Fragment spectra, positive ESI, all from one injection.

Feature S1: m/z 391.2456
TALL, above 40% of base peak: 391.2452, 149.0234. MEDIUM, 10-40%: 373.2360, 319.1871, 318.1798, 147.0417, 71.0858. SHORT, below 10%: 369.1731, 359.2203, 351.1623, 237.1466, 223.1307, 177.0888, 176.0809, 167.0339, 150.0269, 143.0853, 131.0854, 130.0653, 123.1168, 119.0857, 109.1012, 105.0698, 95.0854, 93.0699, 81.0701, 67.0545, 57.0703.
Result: Ion C21H36NaO5+, likely [M+Na]+ of C21H36O5; structure open. Confidence 0.99. It comes off at 4.7 min.
Assigned peaks: 391.2452 C21H36NaO5+ precursor; 373.2360 C21H34NaO4+ (loss of H2O); 359.2203 C20H32NaO4+ (loss of CH4O); 319.1871 C17H28NaO4+ (loss of C4H8O); 318.1798 C17H27NaO4+•; 237.1466 C12H22NaO3+; 177.0888 C9H14NaO2+; 167.0339 C8H7O4+; 149.0234 C8H5O3+; 147.0417 C7H8NaO2+; 119.0857 C9H11+; 109.1012 C8H13+; 105.0698 C8H9+; 95.0854 C7H11+; 93.0699 C7H9+; 81.0701 C6H9+; 71.0858 C5H11+; 57.0703 C4H9+

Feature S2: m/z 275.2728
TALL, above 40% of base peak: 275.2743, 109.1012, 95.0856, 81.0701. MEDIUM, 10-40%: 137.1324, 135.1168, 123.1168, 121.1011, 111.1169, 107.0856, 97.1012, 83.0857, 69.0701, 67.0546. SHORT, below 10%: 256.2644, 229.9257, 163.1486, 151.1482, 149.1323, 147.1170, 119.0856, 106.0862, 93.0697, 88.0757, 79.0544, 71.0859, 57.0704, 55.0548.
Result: The ion is C20H35+. Confidence 1.00. It comes off at 4.8 min.
Assigned peaks: 275.2743 C20H35+ precursor; 151.1482 C11H19+; 149.1323 C11H17+; 137.1324 C10H17+; 135.1168 C10H15+; 123.1168 C9H15+; 121.1011 C9H13+; 111.1169 C8H15+; 109.1012 C8H13+; 107.0856 C8H11+; 97.1012 C7H13+; 95.0856 C7H11+; 93.0697 C7H9+; 83.0857 C6H11+; 81.0701 C6H9+; 71.0859 C5H11+; 69.0701 C5H9+; 67.0546 C5H7+; 57.0704 C4H9+
Candidates for C20H36O [M+H-H2O]+, with the chance of each: icosa-9,11,14-trien-8-ol, CCCCCC=CCC=CC=CC(O)CCCCCCC: 0.06; 6R,7S-Epoxy-3Z,9Z-eicosadiene, CCC=CCC1OC1CC=CCCCCCCCCCC: 0.04; something else: 0.90

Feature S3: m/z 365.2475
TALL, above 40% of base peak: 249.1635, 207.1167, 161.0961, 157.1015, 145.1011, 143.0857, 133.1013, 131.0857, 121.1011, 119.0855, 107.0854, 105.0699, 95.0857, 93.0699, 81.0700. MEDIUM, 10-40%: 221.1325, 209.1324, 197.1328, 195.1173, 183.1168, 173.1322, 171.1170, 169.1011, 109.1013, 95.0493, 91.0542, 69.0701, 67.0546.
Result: The ion is C25H33O2+. Confidence 1.00. It comes off at 4.8 min.
Assigned peaks: 249.1635 C19H21+; 221.1325 C17H17+; 209.1324 C16H17+; 207.1167 C16H15+; 197.1328 C15H17+; 195.1173 C15H15+; 183.1168 C14H15+; 173.1322 C13H17+; 171.1170 C13H15+; 169.1011 C13H13+; 161.0961 C11H13O+; 157.1015 C12H13+; 145.1011 C11H13+; 143.0857 C11H11+; 133.1013 C10H13+; 131.0857 C10H11+; 121.1011 C9H13+; 119.0855 C9H11+; 109.1013 C8H13+; 107.0854 C8H11+; 105.0699 C8H9+; 95.0857 C7H11+; 95.0493 C6H7O+; 93.0699 C7H9+; 91.0542 C7H7+; 81.0700 C6H9+; 69.0701 C5H9+; 67.0546 C5H7+

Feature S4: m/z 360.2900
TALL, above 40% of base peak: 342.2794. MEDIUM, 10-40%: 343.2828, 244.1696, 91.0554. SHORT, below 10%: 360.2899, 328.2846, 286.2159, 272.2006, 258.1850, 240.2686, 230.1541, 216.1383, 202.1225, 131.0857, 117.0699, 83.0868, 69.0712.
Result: Ion C23H38NO2+, likely [M+H]+ of C23H37NO2; structure open. Confidence 0.86. It comes off at 4.9 min.
Assigned peaks: 360.2899 C23H38NO2+ precursor; 342.2794 C23H36NO+ (loss of H2O); 286.2159 C19H28NO+ (loss of C4H10O); 272.2006 C18H26NO+ (loss of C5H12O); 258.1850 C17H24NO+; 244.1696 C16H22NO+; 240.2686 C16H34N+; 230.1541 C15H20NO+; 117.0699 C9H9+

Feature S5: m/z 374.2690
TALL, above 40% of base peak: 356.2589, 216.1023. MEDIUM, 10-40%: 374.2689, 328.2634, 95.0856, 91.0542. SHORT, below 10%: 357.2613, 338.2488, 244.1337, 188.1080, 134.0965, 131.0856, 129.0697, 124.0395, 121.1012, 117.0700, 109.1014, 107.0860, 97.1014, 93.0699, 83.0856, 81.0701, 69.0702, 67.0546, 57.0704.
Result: Ion C23H36NO3+, likely [M+H]+ of C23H35NO3; structure open. Confidence 0.72. It comes off at 5.0 min.
Assigned peaks: 374.2689 C23H36NO3+ precursor; 356.2589 C23H34NO2+ (loss of H2O); 338.2488 C23H32NO+ (loss of 2 H2O); 328.2634 C22H34NO+ (loss of CH2O2); 244.1337 C15H18NO2+; 216.1023 C13H14NO2+; 188.1080 C12H14NO+; 131.0856 C10H11+; 124.0395 C6H6NO2+; 117.0700 C9H9+; 95.0856 C7H11+; 91.0542 C7H7+; 81.0701 C6H9+; 69.0702 C5H9+; 57.0704 C4H9+

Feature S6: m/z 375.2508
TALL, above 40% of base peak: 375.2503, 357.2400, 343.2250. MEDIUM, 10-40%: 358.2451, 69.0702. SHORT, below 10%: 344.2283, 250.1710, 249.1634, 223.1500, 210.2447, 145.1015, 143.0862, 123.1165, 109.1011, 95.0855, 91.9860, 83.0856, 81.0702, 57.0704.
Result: Ion C21H36NaO4+, likely [M+Na]+ of C21H36O4; structure open. Confidence 0.94. It comes off at 5.1 min.
Assigned peaks: 375.2503 C21H36NaO4+ precursor; 357.2400 C21H34NaO3+ (loss of H2O); 343.2250 C20H32NaO3+ (loss of CH4O); 95.0855 C7H11+; 69.0702 C5H9+

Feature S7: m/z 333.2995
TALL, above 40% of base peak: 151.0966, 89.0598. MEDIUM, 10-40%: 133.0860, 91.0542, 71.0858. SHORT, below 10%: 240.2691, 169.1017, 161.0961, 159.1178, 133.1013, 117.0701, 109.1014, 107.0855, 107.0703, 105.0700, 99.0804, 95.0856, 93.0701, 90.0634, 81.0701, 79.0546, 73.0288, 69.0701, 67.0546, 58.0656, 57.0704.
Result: Ion C19H41O4+, likely [M+H]+ of C19H40O4; structure open. Likely class: Organooxygen compounds. Confidence 0.96. It comes off at 5.1 min.
Assigned peaks: 151.0966 C6H15O4+; 107.0703 C4H11O3+; 99.0804 C6H11O+; 91.0542 C7H7+; 81.0701 C6H9+; 71.0858 C5H11+; 57.0704 C4H9+
Candidates for C19H40O4 [M+H]+, with the chance of each: 2-[2-(2-tridecoxyethoxy)ethoxy]ethanol, CCCCCCCCCCCCCOCCOCCOCCO: 0.51; something else: 0.49

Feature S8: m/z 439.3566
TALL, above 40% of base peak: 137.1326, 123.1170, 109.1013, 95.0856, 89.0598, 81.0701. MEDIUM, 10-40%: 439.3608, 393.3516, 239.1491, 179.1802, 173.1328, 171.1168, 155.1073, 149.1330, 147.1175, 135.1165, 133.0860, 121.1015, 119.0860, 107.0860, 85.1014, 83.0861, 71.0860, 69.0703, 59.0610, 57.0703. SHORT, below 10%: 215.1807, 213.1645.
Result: The ion is C30H47O2+. Confidence 1.00. It comes off at 5.2 min.
Assigned peaks: 439.3608 C30H47O2+ precursor; 393.3516 C29H45+ (loss of CH2O2); 215.1807 C16H23+; 213.1645 C16H21+; 179.1802 C13H23+; 173.1328 C13H17+; 171.1168 C13H15+; 155.1073 C9H15O2+; 149.1330 C11H17+; 147.1175 C11H15+; 137.1326 C10H17+; 135.1165 C10H15+; 123.1170 C9H15+; 121.1015 C9H13+; 119.0860 C9H11+; 109.1013 C8H13+; 107.0860 C8H11+; 95.0856 C7H11+; 85.1014 C6H13+; 83.0861 C6H11+; 81.0701 C6H9+; 71.0860 C5H11+; 69.0703 C5H9+; 57.0703 C4H9+
Candidates for C30H48O3 [M+H-H2O]+, with the chance of each: Betulinic Acid, C=C(C)C1CCC2(C(=O)O)CCC3(C)C(CCC4C5(C)CCC(O)C(C)(C)C5CCC43C)C12: 0.28; something else: 0.72

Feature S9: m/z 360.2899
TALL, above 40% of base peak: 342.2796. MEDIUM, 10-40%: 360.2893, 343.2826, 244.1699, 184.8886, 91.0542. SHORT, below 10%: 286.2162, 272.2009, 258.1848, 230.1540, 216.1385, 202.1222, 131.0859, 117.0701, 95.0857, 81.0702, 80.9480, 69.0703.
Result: Ion C23H38NO2+, likely [M+H]+ of C23H37NO2; structure open. Confidence 0.86. It comes off at 5.3 min.
Assigned peaks: 360.2893 C23H38NO2+ precursor; 342.2796 C23H36NO+ (loss of H2O); 286.2162 C19H28NO+ (loss of C4H10O); 272.2009 C18H26NO+ (loss of C5H12O); 258.1848 C17H24NO+; 244.1699 C16H22NO+; 230.1540 C15H20NO+; 216.1385 C14H18NO+; 117.0701 C9H9+; 91.0542 C7H7+; 81.0702 C6H9+; 69.0703 C5H9+

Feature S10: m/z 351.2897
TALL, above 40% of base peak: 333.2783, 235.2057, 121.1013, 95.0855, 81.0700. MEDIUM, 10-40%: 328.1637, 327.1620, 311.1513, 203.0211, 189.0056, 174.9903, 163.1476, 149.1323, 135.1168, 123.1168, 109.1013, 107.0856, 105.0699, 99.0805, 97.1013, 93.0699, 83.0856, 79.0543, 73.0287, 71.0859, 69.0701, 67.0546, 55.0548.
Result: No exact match. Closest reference: FA 18:3;O ([M+H]+ 295.2268), shifted by +56.0626 (+C4H8). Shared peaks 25, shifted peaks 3. Ion C22H39O3+, neutral C22H38O3. The link is tentative. It comes off at 5.3 min.
Assigned peaks: 333.2783 C22H37O2+ (loss of H2O); 235.2057 C16H27O+; 163.1476 C12H19+; 149.1323 C11H17+; 135.1168 C10H15+; 123.1168 C9H15+; 121.1013 C9H13+; 109.1013 C8H13+; 107.0856 C8H11+; 105.0699 C8H9+; 99.0805 C6H11O+; 97.1013 C7H13+; 95.0855 C7H11+; 93.0699 C7H9+; 83.0856 C6H11+; 81.0700 C6H9+; 79.0543 C6H7+; 71.0859 C5H11+; 69.0701 C5H9+; 67.0546 C5H7+; 55.0548 C4H7+

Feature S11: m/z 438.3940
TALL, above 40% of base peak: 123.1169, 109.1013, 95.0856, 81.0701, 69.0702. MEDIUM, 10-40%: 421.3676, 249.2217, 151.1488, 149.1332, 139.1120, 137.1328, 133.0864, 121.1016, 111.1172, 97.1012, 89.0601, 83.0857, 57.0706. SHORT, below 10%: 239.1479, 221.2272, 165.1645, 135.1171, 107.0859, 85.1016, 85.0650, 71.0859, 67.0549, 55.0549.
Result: Ion C27H52NO3+, likely [M+NH4]+ of C27H48O3; structure open. Confidence 0.96. It comes off at 5.6 min.
Assigned peaks: 421.3676 C27H49O3+ (loss of NH3); 249.2217 C17H29O+; 221.2272 C16H29+; 165.1645 C12H21+; 151.1488 C11H19+; 149.1332 C11H17+; 139.1120 C9H15O+; 137.1328 C10H17+; 135.1171 C10H15+; 123.1169 C9H15+; 121.1016 C9H13+; 111.1172 C8H15+; 109.1013 C8H13+; 107.0859 C8H11+; 97.1012 C7H13+; 95.0856 C7H11+; 85.1016 C6H13+; 85.0650 C5H9O+; 83.0857 C6H11+; 81.0701 C6H9+; 71.0859 C5H11+; 69.0702 C5H9+; 67.0549 C5H7+; 57.0706 C4H9+; 55.0549 C4H7+

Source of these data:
Source given for the study: environmental samples
Mass spectrometer: Q Exactive
Preparation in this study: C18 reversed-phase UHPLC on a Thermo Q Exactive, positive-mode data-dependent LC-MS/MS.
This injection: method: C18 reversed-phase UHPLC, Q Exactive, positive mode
Study: EMP 500 Metabolomics
Accession: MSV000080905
